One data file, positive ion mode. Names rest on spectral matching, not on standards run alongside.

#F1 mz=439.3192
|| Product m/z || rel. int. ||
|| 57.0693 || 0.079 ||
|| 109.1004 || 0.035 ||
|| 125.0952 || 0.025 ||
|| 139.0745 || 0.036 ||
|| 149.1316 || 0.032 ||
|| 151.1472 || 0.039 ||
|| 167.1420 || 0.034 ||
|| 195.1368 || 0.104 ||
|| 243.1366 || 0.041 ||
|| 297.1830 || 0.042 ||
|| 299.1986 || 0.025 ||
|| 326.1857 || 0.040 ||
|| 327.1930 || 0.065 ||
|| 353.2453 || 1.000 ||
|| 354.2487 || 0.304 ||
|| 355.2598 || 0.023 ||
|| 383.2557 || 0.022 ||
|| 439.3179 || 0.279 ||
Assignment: The ion is C29H43O3+. Estimated probability 0.97. RT 638 s.
Peaks:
57.0693 C4H9+
195.1368 C12H19O2+
243.1366 C16H19O2+
297.1830 C20H25O2+
327.1930 C21H27O3+
353.2453 C24H33O2+ (C5H10O lost)
439.3179 C29H43O3+ (precursor)

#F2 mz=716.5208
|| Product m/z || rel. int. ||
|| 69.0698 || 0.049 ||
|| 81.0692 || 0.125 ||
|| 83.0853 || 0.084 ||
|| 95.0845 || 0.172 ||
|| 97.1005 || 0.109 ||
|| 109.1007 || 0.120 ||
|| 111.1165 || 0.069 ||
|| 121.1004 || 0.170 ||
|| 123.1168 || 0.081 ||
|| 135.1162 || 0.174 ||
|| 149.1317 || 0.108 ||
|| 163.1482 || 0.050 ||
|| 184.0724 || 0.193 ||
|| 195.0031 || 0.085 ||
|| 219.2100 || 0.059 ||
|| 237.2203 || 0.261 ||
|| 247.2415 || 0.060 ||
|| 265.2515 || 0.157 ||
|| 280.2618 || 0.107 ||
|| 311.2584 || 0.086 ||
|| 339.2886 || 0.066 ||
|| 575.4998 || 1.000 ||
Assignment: The ion is C39H75NO8P+. Likely class: Glycerophospholipids. Estimated probability 1.00. RT 625 s.
Peaks:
69.0698 C5H9+
81.0692 C6H9+
83.0853 C6H11+
95.0845 C7H11+
97.1005 C7H13+
109.1007 C8H13+
111.1165 C8H15+
121.1004 C9H13+
123.1168 C9H15+
135.1162 C10H15+
149.1317 C11H17+
184.0724 C5H15NO4P+
195.0031 C5H8O6P+
219.2100 C16H27+
237.2203 C16H29O+
265.2515 C18H33O+
280.2618 C18H34NO+
575.4998 C37H67O4+

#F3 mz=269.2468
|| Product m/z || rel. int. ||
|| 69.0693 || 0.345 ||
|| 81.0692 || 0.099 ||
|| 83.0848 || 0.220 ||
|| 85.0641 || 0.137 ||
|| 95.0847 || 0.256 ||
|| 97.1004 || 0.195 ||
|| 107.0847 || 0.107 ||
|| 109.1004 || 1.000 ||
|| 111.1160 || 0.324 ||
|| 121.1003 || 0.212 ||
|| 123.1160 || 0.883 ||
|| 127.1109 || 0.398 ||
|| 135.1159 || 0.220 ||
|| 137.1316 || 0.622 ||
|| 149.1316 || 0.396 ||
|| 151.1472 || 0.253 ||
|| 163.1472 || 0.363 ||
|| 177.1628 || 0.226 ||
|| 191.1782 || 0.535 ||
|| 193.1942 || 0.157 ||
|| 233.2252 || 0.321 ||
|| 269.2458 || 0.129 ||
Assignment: Likely formula C17H32O2 ([M+H]+, ion C17H33O2+). Estimated probability 0.85. RT 579 s.
Chance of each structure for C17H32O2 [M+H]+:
CC(O)CC1C(C)(O)CCC2C(C)(C)CCCC21C, p=0.16
other, p=0.84
Peaks:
69.0693 C5H9+
81.0692 C6H9+
83.0848 C6H11+
85.0641 C5H9O+
95.0847 C7H11+
97.1004 C7H13+
107.0847 C8H11+
109.1004 C8H13+
111.1160 C8H15+
121.1003 C9H13+
123.1160 C9H15+
127.1109 C8H15O+
135.1159 C10H15+
137.1316 C10H17+
151.1472 C11H19+
191.1782 C14H23+ (C3H10O2 lost)
193.1942 C14H25+ (C3H8O2 lost)
233.2252 C17H29+ (2 H2O lost)
269.2458 C17H33O2+ (precursor)

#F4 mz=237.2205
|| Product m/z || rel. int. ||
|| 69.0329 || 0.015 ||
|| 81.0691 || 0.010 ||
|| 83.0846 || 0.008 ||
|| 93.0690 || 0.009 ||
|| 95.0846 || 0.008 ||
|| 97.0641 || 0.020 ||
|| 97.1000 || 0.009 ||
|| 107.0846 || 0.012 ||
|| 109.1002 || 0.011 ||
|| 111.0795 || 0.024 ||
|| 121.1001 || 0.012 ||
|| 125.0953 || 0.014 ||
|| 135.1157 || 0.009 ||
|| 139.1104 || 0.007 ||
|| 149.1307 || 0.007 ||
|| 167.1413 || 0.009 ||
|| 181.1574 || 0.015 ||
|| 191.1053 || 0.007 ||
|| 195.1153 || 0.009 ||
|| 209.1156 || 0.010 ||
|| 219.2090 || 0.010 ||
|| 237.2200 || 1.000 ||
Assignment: The ion is C16H29O+. Estimated probability 1.00. RT 632 s.
Peaks:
69.0329 C4H5O+
81.0691 C6H9+
83.0846 C6H11+
93.0690 C7H9+
95.0846 C7H11+
97.0641 C6H9O+
97.1000 C7H13+
107.0846 C8H11+
109.1002 C8H13+
111.0795 C7H11O+
121.1001 C9H13+
125.0953 C8H13O+
135.1157 C10H15+
139.1104 C9H15O+ (C7H14 lost)
149.1307 C11H17+ (C5H12O lost)
167.1413 C11H19O+ (C5H10 lost)
181.1574 C12H21O+ (C4H8 lost)
219.2090 C16H27+ (H2O lost)
237.2200 C16H29O+ (precursor)

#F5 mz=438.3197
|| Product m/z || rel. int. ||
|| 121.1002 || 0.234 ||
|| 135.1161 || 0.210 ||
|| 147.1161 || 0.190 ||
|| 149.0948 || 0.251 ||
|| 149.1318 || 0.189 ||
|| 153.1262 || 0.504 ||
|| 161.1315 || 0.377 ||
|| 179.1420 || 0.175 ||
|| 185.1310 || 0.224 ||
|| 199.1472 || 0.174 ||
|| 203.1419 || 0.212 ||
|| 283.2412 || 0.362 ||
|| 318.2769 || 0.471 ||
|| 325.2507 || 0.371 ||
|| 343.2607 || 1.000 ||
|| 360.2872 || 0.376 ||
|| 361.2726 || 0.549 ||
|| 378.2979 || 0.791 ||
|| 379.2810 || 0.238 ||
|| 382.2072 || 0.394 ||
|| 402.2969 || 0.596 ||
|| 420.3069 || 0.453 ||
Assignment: The ion is C25H44NO5+. Estimated probability 0.99. RT 603 s.
Peaks:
121.1002 C9H13+
135.1161 C10H15+
147.1161 C11H15+
149.0948 C10H13O+
149.1318 C11H17+
153.1262 C10H17O+
161.1315 C12H17+
179.1420 C12H19O+
185.1310 C14H17+
199.1472 C15H19+
203.1419 C14H19O+
318.2769 C21H36NO+
325.2507 C23H33O+
343.2607 C23H35O2+ (C2H9NO3 lost)
360.2872 C23H38NO2+ (C2H6O3 lost)
361.2726 C23H37O3+ (C2H7NO2 lost)
378.2979 C23H40NO3+ (C2H4O2 lost)
379.2810 C23H39O4+ (C2H5NO lost)
402.2969 C25H40NO3+ (2 H2O lost)
420.3069 C25H42NO4+ (H2O lost)

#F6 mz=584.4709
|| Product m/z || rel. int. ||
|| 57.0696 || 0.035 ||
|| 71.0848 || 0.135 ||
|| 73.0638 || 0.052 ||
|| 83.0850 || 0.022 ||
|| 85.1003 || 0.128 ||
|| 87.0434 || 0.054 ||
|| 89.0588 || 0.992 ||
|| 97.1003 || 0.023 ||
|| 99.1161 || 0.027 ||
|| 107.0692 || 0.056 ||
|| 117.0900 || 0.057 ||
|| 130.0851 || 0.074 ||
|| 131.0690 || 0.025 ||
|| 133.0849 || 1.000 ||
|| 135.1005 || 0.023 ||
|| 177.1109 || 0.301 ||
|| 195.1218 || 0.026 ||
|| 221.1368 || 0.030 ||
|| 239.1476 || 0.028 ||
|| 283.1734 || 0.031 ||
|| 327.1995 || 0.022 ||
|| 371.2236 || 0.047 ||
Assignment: Likely formula C30H62O9 ([M+NH4]+, ion C30H66NO9+). Likely class: Organooxygen compounds. Estimated probability 0.96. RT 640 s.
Chance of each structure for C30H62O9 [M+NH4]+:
CCCCCCCCCCCCCCOCCOCCOCCOCCOCCOCCOCCOCCO, p=0.53
other, p=0.47
Peaks:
71.0848 C5H11+
73.0638 C4H9O+
85.1003 C6H13+
87.0434 C4H7O2+
89.0588 C4H9O2+
107.0692 C4H11O3+
117.0900 C6H13O2+
133.0849 C6H13O3+
177.1109 C8H17O4+
371.2236 C16H35O9+

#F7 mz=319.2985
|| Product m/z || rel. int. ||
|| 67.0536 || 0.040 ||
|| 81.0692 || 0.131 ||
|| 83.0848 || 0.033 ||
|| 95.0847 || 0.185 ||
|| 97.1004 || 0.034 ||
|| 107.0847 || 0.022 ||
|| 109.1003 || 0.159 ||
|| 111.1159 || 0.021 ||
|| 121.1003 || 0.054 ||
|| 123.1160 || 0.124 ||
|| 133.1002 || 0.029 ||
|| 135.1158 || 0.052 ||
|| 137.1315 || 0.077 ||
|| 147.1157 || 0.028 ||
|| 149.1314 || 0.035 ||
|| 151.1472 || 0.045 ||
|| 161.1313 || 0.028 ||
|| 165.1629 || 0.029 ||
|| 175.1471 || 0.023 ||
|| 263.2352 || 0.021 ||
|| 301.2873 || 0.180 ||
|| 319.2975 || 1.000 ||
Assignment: The ion is C22H39O+. Likely class: Fatty Acyls. Estimated probability 1.00. RT 686 s.
Peaks:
67.0536 C5H7+
81.0692 C6H9+
83.0848 C6H11+
95.0847 C7H11+
97.1004 C7H13+
107.0847 C8H11+
109.1003 C8H13+
111.1159 C8H15+
121.1003 C9H13+
123.1160 C9H15+
133.1002 C10H13+
135.1158 C10H15+
137.1315 C10H17+
147.1157 C11H15+
149.1314 C11H17+
151.1472 C11H19+
161.1313 C12H17+
165.1629 C12H21+
175.1471 C13H19+
263.2352 C18H31O+ (C4H8 lost)
301.2873 C22H37+ (H2O lost)
319.2975 C22H39O+ (precursor)

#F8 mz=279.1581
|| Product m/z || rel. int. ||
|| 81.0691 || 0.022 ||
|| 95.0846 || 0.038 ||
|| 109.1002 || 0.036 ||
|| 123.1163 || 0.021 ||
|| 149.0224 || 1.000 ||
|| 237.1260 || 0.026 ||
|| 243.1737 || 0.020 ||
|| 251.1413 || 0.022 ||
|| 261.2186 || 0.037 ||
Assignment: Level 3: C16H22O4 | [M+H]+ | Dibutyl phthalate or isomer | CCCCOC(=O)c1ccccc1C(=O)OCCCC. (Benzene and substituted derivatives). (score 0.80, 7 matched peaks). RT 584 s.
Peaks:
81.0691 C6H9+
95.0846 C7H11+
109.1002 C8H13+
123.1163 C9H15+
149.0224 C8H5O3+

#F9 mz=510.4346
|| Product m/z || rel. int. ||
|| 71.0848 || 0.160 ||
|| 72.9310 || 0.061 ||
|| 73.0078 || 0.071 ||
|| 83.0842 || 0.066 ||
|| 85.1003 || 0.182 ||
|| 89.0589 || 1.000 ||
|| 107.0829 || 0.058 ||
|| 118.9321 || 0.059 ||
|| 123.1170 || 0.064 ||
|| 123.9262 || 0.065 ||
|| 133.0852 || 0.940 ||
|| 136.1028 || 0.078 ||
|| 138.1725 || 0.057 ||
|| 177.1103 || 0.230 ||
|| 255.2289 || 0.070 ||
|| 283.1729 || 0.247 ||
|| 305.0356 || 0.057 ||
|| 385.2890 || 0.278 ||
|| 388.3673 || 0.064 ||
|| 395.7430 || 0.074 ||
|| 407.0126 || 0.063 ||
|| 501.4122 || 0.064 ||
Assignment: Likely formula C27H56O7 ([M+NH4]+, ion C27H60NO7+). Estimated probability 0.93. RT 657 s.
Chance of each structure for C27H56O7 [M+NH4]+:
CCCCCCCCCCCCCCCOCCOCCOCCOCCOCCOCCO, p=0.40
other, p=0.60
Peaks:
71.0848 C5H11+
83.0842 C6H11+
85.1003 C6H13+
283.1729 C12H27O7+

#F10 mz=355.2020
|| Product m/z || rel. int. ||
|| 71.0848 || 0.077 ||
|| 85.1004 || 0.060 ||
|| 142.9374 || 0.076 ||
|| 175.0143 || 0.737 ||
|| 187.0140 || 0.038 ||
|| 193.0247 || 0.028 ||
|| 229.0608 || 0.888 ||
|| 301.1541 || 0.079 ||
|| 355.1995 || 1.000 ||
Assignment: Likely formula C19H31O4P ([M+H]+, ion C19H32O4P+). Likely class: Organic phosphoric acids and derivatives. Estimated probability 0.91. RT 600 s.
Peaks:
71.0848 C5H11+
85.1004 C6H13+
175.0143 C6H8O4P+
187.0140 C7H8O4P+
229.0608 C10H14O4P+
301.1541 C15H26O4P+ (C4H6 lost)
355.1995 C19H32O4P+ (precursor)

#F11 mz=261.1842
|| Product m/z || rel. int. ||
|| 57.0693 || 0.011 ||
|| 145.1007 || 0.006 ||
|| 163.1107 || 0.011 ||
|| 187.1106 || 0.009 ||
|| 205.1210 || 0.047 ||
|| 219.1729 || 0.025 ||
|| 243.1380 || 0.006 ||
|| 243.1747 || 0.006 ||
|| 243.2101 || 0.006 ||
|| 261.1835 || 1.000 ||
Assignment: The ion is C17H25O2+. Estimated probability 0.97. RT 599 s.
Peaks:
57.0693 C4H9+
145.1007 C11H13+
163.1107 C11H15O+ (C6H10O lost)
187.1106 C13H15O+ (C4H10O lost)
205.1210 C13H17O2+ (C4H8 lost)
219.1729 C15H23O+ (C2H2O lost)
261.1835 C17H25O2+ (precursor)

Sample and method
Source given for the study: environmental samples
Acquired on: LTQ Orbitrap Elite
Material: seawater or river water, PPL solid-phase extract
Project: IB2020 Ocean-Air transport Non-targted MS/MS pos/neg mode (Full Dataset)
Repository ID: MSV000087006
